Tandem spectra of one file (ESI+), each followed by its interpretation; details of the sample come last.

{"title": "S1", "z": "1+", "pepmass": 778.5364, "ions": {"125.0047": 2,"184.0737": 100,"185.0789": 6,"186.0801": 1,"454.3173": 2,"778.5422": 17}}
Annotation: Lipid: PC 36:6 (C44H76NO8P, [M+H]+). Only the total of carbons and double bonds is known. RT = 225 s Collision energy 20.
Peaks:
184.0737 C5H15NO4P+
778.5422 C44H77NO8P+ precursor

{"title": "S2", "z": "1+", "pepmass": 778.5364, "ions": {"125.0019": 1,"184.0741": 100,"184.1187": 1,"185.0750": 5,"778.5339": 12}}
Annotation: C44H77NO8P+; most likely C44H76NO8P as [M+H]+. No structure assigned. Class: Glycerophospholipids. Estimated probability 0.96. RT = 225 s Collision energy 20.
Peaks:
184.0741 C5H15NO4P+
778.5339 C44H77NO8P+ precursor

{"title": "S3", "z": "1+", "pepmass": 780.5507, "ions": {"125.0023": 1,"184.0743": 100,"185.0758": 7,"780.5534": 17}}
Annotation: C44H79NO8P+; most likely C44H78NO8P as [M+H]+. No structure assigned. Class: Glycerophospholipids. Estimated probability 0.99. RT = 226 s Collision energy 20.
Peaks:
184.0743 C5H15NO4P+
780.5534 C44H79NO8P+ precursor

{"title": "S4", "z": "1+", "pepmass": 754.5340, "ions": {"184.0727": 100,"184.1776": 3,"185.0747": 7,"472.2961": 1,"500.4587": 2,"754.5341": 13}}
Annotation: Fragments are those of a phosphatidylcholine. Mass fits PC 34:4, C42H76NO8P, as [M+H]+. RT = 227 s Collision energy 20.
Peaks:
184.0727 C5H15NO4P+
754.5341 C42H77NO8P+ precursor

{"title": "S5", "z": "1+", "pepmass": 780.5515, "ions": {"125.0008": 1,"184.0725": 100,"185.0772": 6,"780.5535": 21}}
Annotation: C44H79NO8P+; most likely C44H78NO8P as [M+H]+. No structure assigned. Class: Glycerophospholipids. Estimated probability 1.00. RT = 227 s Collision energy 20.
Peaks:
184.0725 C5H15NO4P+
780.5535 C44H79NO8P+ precursor

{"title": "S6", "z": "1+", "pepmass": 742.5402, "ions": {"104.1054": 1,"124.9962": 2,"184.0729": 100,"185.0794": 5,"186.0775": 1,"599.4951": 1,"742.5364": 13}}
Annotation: Ion formula C41H77NO8P+; adduct and structure open. Class: Glycerophospholipids. Estimated probability 0.98. RT = 228 s Collision energy 20.
Peaks:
184.0729 C5H15NO4P+
742.5364 C41H77NO8P+ precursor

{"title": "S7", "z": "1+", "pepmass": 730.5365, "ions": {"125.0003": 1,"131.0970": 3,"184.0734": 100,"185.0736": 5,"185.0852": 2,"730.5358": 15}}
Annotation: Lipid: PC 32:2 (C40H76NO8P, [M+H]+). RT = 230 s Collision energy 20.
Peaks:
184.0734 C5H15NO4P+
730.5358 C40H77NO8P+ precursor

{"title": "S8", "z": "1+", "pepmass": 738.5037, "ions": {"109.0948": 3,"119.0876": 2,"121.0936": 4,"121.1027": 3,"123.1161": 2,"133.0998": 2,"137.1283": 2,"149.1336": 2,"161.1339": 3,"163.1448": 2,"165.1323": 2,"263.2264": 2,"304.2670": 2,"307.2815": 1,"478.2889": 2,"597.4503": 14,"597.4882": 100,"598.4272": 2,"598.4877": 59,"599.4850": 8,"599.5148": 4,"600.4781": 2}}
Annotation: [M+H]+ of PE 36:5, C41H72NO8P (rule-based lipid annotation). RT = 230 s Collision energy 20.
Peaks:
597.4882 C39H65O4+

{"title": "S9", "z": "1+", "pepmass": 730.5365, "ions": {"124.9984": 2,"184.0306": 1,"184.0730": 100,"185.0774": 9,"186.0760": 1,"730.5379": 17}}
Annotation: PC 32:2, C40H76NO8P, [M+H]+; phosphatidylcholine by its class-specific fragments. RT = 230 s Collision energy 20.
Peaks:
184.0730 C5H15NO4P+
730.5379 C40H77NO8P+ precursor

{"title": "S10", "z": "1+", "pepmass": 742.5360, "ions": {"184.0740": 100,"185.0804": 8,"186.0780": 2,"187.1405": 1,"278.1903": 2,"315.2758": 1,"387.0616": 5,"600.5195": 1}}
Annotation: Ion formula C41H77NO8P+; adduct and structure open. Class: Glycerophospholipids. Estimated probability 0.98. RT = 231 s Collision energy 20.
Peaks:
184.0740 C5H15NO4P+
185.0804 C9H13O4+

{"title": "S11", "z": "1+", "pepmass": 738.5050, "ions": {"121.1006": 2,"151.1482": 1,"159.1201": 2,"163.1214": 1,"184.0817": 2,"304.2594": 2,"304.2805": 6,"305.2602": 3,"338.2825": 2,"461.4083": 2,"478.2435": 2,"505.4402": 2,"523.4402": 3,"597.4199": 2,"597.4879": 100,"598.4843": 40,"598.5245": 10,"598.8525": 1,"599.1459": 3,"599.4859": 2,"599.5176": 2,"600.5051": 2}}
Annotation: Level 3: PE 36:5 | C41H72NO8P | [M+H]+. RT = 231 s Collision energy 20.
Peaks:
597.4879 C39H65O4+
598.4843 C38H64NO4+

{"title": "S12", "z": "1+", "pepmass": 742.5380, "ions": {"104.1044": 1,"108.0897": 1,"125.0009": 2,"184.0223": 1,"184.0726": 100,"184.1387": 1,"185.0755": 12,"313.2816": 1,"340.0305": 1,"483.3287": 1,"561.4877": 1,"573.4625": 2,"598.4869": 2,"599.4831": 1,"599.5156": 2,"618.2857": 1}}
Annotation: Ion formula C41H77NO8P+; adduct and structure open. Class: Glycerophospholipids. Estimated probability 0.98. RT = 232 s Collision energy 20.
Peaks:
184.0726 C5H15NO4P+

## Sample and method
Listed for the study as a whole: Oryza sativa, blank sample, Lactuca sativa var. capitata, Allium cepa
Instrument: Waters Xevo G2 Q-Tof
This injection: organism: Musa x paradisiaca; tissue: fruit storage parenchyma(fruit flesh)
Project: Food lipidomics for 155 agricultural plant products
